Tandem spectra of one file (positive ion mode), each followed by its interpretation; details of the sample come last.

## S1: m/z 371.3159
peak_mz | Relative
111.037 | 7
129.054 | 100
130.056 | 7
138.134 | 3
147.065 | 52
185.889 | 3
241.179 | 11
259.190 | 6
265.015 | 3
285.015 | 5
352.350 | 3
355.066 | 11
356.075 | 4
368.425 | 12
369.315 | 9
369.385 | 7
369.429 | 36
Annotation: Likely formula C22H42O4 ([M+H]+, ion C22H43O4+). Estimated probability 0.95. It comes off at 8.3 min.
Possible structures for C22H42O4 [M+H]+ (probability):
- Di(2-ethylhexyl) adipate, CCCCC(CC)COC(=O)CCCCC(=O)OCC(CC)CCCC (0.30)
- Dioctyl adipate, CCCCCCCCOC(=O)CCCCC(=O)OCCCCCCCC (0.09)
- none of these (0.61)
Fragment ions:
- 129.054: C6H9O3+
- 147.065: C6H11O4+
- 241.179: C14H25O3+
- 259.190: C14H27O4+

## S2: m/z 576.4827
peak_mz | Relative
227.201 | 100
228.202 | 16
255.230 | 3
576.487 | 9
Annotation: The ion is C32H66NO7+. This ion alone may not settle the call. Estimated probability 0.94. It comes off at 9.2 min.
Fragment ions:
- 227.201: C14H27O2+
- 576.487: C32H66NO7+ precursor

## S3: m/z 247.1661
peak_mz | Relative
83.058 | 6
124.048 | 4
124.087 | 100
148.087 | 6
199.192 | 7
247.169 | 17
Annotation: The ion is C12H19N6+. Estimated probability 0.99. It comes off at 9.9 min.
Fragment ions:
- 124.087: C6H10N3+
- 148.087: C8H10N3+
- 247.169: C12H19N6+ precursor

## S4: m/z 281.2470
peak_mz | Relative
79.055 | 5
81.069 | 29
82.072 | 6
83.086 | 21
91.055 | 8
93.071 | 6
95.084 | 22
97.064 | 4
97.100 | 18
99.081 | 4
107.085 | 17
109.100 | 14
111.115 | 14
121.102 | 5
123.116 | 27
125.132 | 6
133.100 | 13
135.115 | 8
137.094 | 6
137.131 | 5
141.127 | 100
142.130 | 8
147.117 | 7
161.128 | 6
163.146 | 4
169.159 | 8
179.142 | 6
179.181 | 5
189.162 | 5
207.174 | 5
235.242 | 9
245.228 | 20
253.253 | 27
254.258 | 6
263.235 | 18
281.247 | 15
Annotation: The ion is C18H33O2+. Estimated probability 1.00. It comes off at 6.6 min.
Fragment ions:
- 79.055: C6H7+
- 81.069: C6H9+
- 83.086: C6H11+
- 95.084: C7H11+
- 97.100: C7H13+
- 107.085: C8H11+
- 109.100: C8H13+
- 121.102: C9H13+
- 123.116: C9H15+
- 125.132: C9H17+
- 133.100: C10H13+
- 141.127: C9H17O+
- 147.117: C11H15+
- 169.159: C11H21O+
- 179.142: C12H19O+
- 207.174: C14H23O+
- 235.242: C17H31+
- 253.253: C17H33O+
- 263.235: C18H31O+
- 281.247: C18H33O2+ precursor

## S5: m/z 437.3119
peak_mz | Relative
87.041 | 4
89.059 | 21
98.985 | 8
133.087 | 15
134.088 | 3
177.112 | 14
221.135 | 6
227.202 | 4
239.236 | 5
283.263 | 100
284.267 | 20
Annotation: Unknown. It comes off at 7.4 min.

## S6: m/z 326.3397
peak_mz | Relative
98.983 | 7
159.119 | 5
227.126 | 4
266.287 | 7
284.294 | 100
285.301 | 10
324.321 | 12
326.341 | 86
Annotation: Likely formula C21H43NO ([M+H]+, ion C21H44NO+). Estimated probability 0.96. It comes off at 8.4 min.
Possible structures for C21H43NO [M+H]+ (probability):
- N-propan-2-yloctadecanamide, CCCCCCCCCCCCCCCCCC(=O)NC(C)C (0.33)
- 16-methyl-N-propan-2-ylheptadecanamide, CC(C)CCCCCCCCCCCCCCC(=O)NC(C)C (0.03)
- none of these (0.64)
Fragment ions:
- 284.294: C18H38NO+
- 326.341: C21H44NO+ precursor

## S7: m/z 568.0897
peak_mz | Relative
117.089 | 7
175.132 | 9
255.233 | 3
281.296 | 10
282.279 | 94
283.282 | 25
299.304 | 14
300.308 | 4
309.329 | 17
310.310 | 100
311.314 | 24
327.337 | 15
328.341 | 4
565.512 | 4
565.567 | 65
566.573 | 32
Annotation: No annotation. It comes off at 9.1 min.

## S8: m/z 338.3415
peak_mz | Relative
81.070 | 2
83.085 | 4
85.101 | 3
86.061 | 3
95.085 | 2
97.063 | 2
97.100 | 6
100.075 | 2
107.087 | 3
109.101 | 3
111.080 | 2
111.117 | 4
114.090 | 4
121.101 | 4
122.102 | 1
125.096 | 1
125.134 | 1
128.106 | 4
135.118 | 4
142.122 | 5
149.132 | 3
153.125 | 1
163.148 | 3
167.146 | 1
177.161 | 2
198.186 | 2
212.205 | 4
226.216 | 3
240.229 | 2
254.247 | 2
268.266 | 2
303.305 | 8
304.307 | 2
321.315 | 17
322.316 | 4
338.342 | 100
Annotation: Likely formula C22H43NO ([M+H]+, ion C22H44NO+). Estimated probability 0.97. It comes off at 8.3 min.
Fragment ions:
- 81.070: C6H9+
- 83.085: C6H11+
- 85.101: C6H13+
- 86.061: C4H8NO+
- 95.085: C7H11+
- 97.100: C7H13+
- 100.075: C5H10NO+
- 109.101: C8H13+
- 111.080: C7H11O+
- 111.117: C8H15+
- 114.090: C6H12NO+
- 121.101: C9H13+
- 125.096: C8H13O+
- 128.106: C7H14NO+
- 142.122: C8H16NO+
- 149.132: C11H17+
- 163.148: C12H19+
- 198.186: C12H24NO+
- 226.216: C14H28NO+
- 254.247: C16H32NO+
- 303.305: C22H39+
- 321.315: C22H41O+
- 338.342: C22H44NO+ precursor

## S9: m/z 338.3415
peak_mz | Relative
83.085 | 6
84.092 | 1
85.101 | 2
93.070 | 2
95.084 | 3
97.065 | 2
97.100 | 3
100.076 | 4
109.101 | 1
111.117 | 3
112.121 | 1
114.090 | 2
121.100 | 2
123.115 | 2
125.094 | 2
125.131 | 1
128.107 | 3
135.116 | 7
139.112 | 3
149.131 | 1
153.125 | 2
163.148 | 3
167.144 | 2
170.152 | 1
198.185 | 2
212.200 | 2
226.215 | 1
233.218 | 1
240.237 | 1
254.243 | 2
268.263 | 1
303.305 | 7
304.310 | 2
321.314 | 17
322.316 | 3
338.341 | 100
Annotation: Likely formula C22H43NO ([M+H]+, ion C22H44NO+). Estimated probability 0.96. It comes off at 8.4 min.
Fragment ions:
- 83.085: C6H11+
- 85.101: C6H13+
- 93.070: C7H9+
- 97.065: C6H9O+
- 97.100: C7H13+
- 100.076: C5H10NO+
- 109.101: C8H13+
- 111.117: C8H15+
- 114.090: C6H12NO+
- 125.131: C9H17+
- 128.107: C7H14NO+
- 135.116: C10H15+
- 139.112: C9H15O+
- 163.148: C12H19+
- 167.144: C11H19O+
- 198.185: C12H24NO+
- 212.200: C13H26NO+
- 226.215: C14H28NO+
- 268.263: C17H34NO+
- 303.305: C22H39+
- 321.314: C22H41O+
- 338.341: C22H44NO+ precursor

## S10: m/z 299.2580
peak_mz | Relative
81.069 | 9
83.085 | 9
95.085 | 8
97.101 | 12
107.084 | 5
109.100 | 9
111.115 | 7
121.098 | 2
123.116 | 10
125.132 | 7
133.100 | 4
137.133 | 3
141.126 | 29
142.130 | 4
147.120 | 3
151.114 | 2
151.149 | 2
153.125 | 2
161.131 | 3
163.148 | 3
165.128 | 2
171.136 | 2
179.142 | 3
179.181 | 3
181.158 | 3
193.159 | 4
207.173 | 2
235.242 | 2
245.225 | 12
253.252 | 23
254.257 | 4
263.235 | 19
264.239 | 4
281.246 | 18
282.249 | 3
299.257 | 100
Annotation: The ion is C18H35O3+. Estimated probability 1.00. It comes off at 6.6 min.
Fragment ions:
- 81.069: C6H9+
- 83.085: C6H11+
- 95.085: C7H11+
- 97.101: C7H13+
- 107.084: C8H11+
- 109.100: C8H13+
- 123.116: C9H15+
- 125.132: C9H17+
- 133.100: C10H13+
- 137.133: C10H17+
- 141.126: C9H17O+
- 163.148: C12H19+
- 181.158: C12H21O+
- 235.242: C17H31+
- 245.225: C18H29+
- 253.252: C17H33O+
- 263.235: C18H31O+
- 281.246: C18H33O2+
- 299.257: C18H35O3+ precursor

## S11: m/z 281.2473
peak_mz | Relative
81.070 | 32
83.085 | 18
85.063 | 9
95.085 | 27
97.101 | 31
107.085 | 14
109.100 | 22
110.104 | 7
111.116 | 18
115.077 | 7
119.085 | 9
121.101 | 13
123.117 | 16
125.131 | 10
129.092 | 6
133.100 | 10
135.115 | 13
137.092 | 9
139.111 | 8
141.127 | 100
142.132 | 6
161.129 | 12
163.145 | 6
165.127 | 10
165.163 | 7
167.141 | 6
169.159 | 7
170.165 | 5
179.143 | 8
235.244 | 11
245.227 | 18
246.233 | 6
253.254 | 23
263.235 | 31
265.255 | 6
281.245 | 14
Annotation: The ion is C18H33O2+. Estimated probability 1.00. It comes off at 6.6 min.
Fragment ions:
- 81.070: C6H9+
- 83.085: C6H11+
- 95.085: C7H11+
- 97.101: C7H13+
- 107.085: C8H11+
- 109.100: C8H13+
- 111.116: C8H15+
- 119.085: C9H11+
- 121.101: C9H13+
- 123.117: C9H15+
- 133.100: C10H13+
- 139.111: C9H15O+
- 141.127: C9H17O+
- 165.127: C11H17O+
- 165.163: C12H21+
- 169.159: C11H21O+
- 179.143: C12H19O+
- 245.227: C18H29+
- 263.235: C18H31O+
- 281.245: C18H33O2+ precursor

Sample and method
Organism: Homo sapiens
Instrument: maXis
Study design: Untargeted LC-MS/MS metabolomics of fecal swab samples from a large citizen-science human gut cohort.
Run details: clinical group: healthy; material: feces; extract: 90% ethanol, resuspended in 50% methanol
Project: AmericanGut3K dataset
